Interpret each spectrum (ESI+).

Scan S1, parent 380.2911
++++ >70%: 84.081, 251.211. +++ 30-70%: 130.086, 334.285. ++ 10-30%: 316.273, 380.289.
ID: C21H38N3O3+; most likely C21H37N3O3 as [M+H]+. No structure assigned. RT = 61.8 min.
Annotated peaks: 380.289 precursor; 334.285 C20H36N3O+ (CH2O2 lost); 316.273 C20H34N3+ (CH2O2 + H2O lost); 251.211 C15H27N2O+; 130.086 C6H12NO2+; 84.081 C5H10N+
Ranked candidates for C21H37N3O3 [M+H]+: NC(CCCCNC(=O)CCCCCCCCCCn1cccc1)C(=O)O (in silico) 15%; CC1(C)NC2CCC(C2)C(=O)C2(NCCCCC(N)C(=O)O)CCCC1C2 4%; His-C15:0, CCCCCCCCCCCCCCC(=O)NC(Cc1ncc[nH]1)C(=O)O 4%; NCCCCC(NC(=O)CCCCCCCCCCn1cccc1)C(=O)O (in silico) 3%; other 74%

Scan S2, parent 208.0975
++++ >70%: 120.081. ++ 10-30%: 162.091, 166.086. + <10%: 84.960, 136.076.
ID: [M+H]+ of N-acetylphenylalanine (C11H13NO3); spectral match. CC(=O)NC(Cc1ccccc1)C(=O)O Stereochemistry is not determined. RT = 61.8 min.
Annotated peaks: 166.086 C9H12NO2+ (C2H2O lost); 162.091 C10H12NO+ (CH2O2 lost); 120.081 C8H10N+ phenylalanine immonium

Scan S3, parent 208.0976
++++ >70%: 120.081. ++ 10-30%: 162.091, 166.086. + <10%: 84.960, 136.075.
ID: Level 2: N-acetylphenylalanine | C11H13NO3 | [M+H]+ | CC(=O)NC(Cc1ccccc1)C(=O)O Stereochemistry is not determined. RT = 61.8 min.
Annotated peaks: 166.086 C9H12NO2+ (C2H2O lost); 162.091 C10H12NO+ (CH2O2 lost); 120.081 C8H10N+ phenylalanine immonium

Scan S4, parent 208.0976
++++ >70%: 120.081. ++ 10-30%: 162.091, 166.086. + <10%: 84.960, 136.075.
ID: Neutral formula C11H13NO3 ([M+H]+); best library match N-acetylphenylalanine, SMILES CC(=O)NC(Cc1ccccc1)C(=O)O. Isomers are not excluded. RT = 61.9 min.
Annotated peaks: 166.086 C9H12NO2+ (C2H2O lost); 162.091 C10H12NO+ (CH2O2 lost); 120.081 C8H10N+ phenylalanine immonium

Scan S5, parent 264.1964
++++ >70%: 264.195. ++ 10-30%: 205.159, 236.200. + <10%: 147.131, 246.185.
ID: The ion is C16H26NO2+. RT = 61.9 min.
Annotated peaks: 264.195 precursor; 246.185 C16H24NO+ (H2O lost); 236.200 C15H26NO+ (CO lost); 205.159 C14H21O+ (C2H5NO lost)
Ranked candidates for C16H25NO2 [M+H]+: CCC(C)CC1(C)NC(C2C=CC=CC2)COC1=O 6%; Fawcettimine, CC1CC2CC(=O)C3CCCN4CCCC23C4(O)C1 5%; Lycodoline, CC1CC2CC(=O)C3CCCN4CCCC2(O)C34C1 3%; other 86%

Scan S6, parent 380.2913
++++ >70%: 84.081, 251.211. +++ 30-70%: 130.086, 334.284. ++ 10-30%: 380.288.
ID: C21H38N3O3+; most likely C21H37N3O3 as [M+H]+. No structure assigned. RT = 61.9 min.
Annotated peaks: 380.288 precursor; 334.284 C20H36N3O+ (CH2O2 lost); 251.211 C15H27N2O+; 130.086 C6H12NO2+; 84.081 C5H10N+
Ranked candidates for C21H37N3O3 [M+H]+: NC(CCCCNC(=O)CCCCCCCCCCn1cccc1)C(=O)O (in silico) 15%; CC1(C)NC2CCC(C2)C(=O)C2(NCCCCC(N)C(=O)O)CCCC1C2 4%; His-C15:0, CCCCCCCCCCCCCCC(=O)NC(Cc1ncc[nH]1)C(=O)O 4%; NCCCCC(NC(=O)CCCCCCCCCCn1cccc1)C(=O)O (in silico) 3%; other 74%

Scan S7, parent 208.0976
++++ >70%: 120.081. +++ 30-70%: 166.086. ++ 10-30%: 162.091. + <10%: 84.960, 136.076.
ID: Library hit: N-acetylphenylalanine; C11H13NO3; [M+H]+; OC(=O)C(Cc1ccccc1)NC(C)=O. Regioisomers cannot be ruled out by MS2. RT = 61.9 min.
Annotated peaks: 166.086 C9H12NO2+ (C2H2O lost); 162.091 C10H12NO+ (CH2O2 lost); 120.081 C8H10N+ phenylalanine immonium

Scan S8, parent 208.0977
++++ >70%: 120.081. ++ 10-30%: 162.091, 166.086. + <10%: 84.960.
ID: Neutral formula C11H13NO3 ([M+H]+); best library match N-acetylphenylalanine, SMILES CC(=O)NC(Cc1ccccc1)C(=O)O. RT = 61.9 min.
Annotated peaks: 166.086 C9H12NO2+ (C2H2O lost); 162.091 C10H12NO+ (CH2O2 lost); 120.081 C8H10N+ phenylalanine immonium

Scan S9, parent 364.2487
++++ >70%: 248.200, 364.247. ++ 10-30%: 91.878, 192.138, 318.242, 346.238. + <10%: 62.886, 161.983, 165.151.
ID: C21H34NO4+; most likely C21H33NO4 as [M+H]+. No structure assigned. RT = 62.0 min.
Annotated peaks: 364.247 precursor; 346.238 C21H32NO3+ (H2O lost); 318.242 C20H32NO2+ (CH2O2 lost); 248.200 C16H26NO+; 192.138 C12H18NO+

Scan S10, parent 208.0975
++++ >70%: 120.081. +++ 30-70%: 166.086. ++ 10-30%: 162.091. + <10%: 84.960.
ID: Neutral formula C11H13NO3 ([M+H]+); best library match N-acetylphenylalanine, SMILES C(=O)(O)C(Cc1ccccc1)NC(C)=O. No standard was run, so an isomer is possible. RT = 62.0 min.
Annotated peaks: 166.086 C9H12NO2+ (C2H2O lost); 162.091 C10H12NO+ (CH2O2 lost); 120.081 C8H10N+ phenylalanine immonium

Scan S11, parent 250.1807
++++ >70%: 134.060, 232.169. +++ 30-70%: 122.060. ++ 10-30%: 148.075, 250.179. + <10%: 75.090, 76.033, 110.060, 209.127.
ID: C15H24NO2+; most likely C15H23NO2 as [M+H]+. No structure assigned. RT = 62.1 min.
Annotated peaks: 250.179 precursor; 232.169 C15H22NO+ (H2O lost); 148.075 C9H10NO+; 134.060 C8H8NO+; 122.060 C7H8NO+; 110.060 C6H8NO+

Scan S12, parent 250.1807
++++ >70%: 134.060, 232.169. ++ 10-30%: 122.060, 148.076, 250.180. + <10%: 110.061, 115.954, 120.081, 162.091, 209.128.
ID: C15H24NO2+; most likely C15H23NO2 as [M+H]+. No structure assigned. RT = 62.1 min.
Annotated peaks: 250.180 precursor; 232.169 C15H22NO+ (H2O lost); 162.091 C10H12NO+ (C5H12O lost); 148.076 C9H10NO+; 134.060 C8H8NO+; 122.060 C7H8NO+; 120.081 C8H10N+; 110.061 C6H8NO+

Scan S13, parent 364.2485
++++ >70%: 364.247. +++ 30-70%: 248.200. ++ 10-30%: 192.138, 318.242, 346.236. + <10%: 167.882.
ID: C21H34NO4+; most likely C21H33NO4 as [M+H]+. No structure assigned. RT = 62.1 min.
Annotated peaks: 364.247 precursor; 346.236 C21H32NO3+ (H2O lost); 318.242 C20H32NO2+ (CH2O2 lost); 248.200 C16H26NO+; 192.138 C12H18NO+

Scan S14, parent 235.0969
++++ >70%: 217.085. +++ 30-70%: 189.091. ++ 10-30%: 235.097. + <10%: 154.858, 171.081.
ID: C13H15O4+; most likely C13H14O4 as [M+H]+. No structure assigned. RT = 62.1 min.
Annotated peaks: 235.097 precursor; 217.085 C13H13O3+ (H2O lost); 189.091 C12H13O2+ (CH2O2 lost); 171.081 C12H11O+ (CH2O2 + H2O lost)

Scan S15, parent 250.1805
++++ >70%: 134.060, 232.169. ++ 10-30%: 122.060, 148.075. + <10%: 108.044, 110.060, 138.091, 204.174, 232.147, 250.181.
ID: C15H24NO2+; most likely C15H23NO2 as [M+H]+. No structure assigned. RT = 62.1 min.
Annotated peaks: 250.181 precursor; 232.169 C15H22NO+ (H2O lost); 204.174 C14H22N+ (CH2O2 lost); 148.075 C9H10NO+; 138.091 C8H12NO+; 134.060 C8H8NO+; 122.060 C7H8NO+; 110.060 C6H8NO+; 108.044 C6H6NO+

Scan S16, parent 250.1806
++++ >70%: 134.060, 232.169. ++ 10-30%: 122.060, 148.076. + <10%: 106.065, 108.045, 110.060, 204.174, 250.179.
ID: C15H24NO2+; most likely C15H23NO2 as [M+H]+. No structure assigned. RT = 62.1 min.
Annotated peaks: 250.179 precursor; 232.169 C15H22NO+ (H2O lost); 204.174 C14H22N+ (CH2O2 lost); 148.076 C9H10NO+; 134.060 C8H8NO+; 122.060 C7H8NO+; 110.060 C6H8NO+; 108.045 C6H6NO+; 106.065 C7H8N+

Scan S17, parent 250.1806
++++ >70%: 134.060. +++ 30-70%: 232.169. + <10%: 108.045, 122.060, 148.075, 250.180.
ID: C15H24NO2+; most likely C15H23NO2 as [M+H]+. No structure assigned. RT = 62.2 min.
Annotated peaks: 250.180 precursor; 232.169 C15H22NO+ (H2O lost); 148.075 C9H10NO+; 134.060 C8H8NO+; 122.060 C7H8NO+; 108.045 C6H6NO+

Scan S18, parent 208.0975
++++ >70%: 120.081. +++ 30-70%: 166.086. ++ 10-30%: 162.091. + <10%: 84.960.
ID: [M+H]+, C11H13NO3, CC(=O)NC(Cc1ccccc1)C(=O)O, N-acetylphenylalanine [level 2] A positional isomer or stereoisomer could give the same spectrum. RT = 62.2 min.
Annotated peaks: 166.086 C9H12NO2+ (C2H2O lost); 162.091 C10H12NO+ (CH2O2 lost); 120.081 C8H10N+ phenylalanine immonium

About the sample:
Source: Streptomyces coelicolor
MS platform: Diones UltiMate 3000
Preparation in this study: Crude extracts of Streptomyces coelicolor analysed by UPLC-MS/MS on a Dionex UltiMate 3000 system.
Study: Streptomyces data August 2019
